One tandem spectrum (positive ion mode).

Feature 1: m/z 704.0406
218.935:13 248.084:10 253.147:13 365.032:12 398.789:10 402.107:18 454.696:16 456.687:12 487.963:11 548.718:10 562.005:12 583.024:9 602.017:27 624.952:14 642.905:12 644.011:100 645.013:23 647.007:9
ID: Level 4: C19H21ClF3N3O20 | [M+H]+. Elutes at 4.3 min.
Annotated peaks: m/z 647.007 C18H19ClF3O20+ (loss of CH3N3); m/z 218.935 C3HClFO8+

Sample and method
Organism: Oculina patagonica
MS platform: maXis
Study design: Oculina patagonica corals and the pathogens Vibrio mediterranei and Vibrio coralliilyticus were studied alone and together, in petri-dish cultures and in coral experiments at 20 and 28 °C. Corals were uninfected, infected, or exposed to vibrios enclosed in dialysis membranes. The aim was to see how Vibrio competition changes coral metabolomes.
Treatment: vibrio coculture in membrane
Material: coral tissue
Method: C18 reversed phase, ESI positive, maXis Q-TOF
Setting: 28 °C
Dataset: Metabolomes from O. patagonica - V. mediterranei - V. coralliilyticus co-cultures
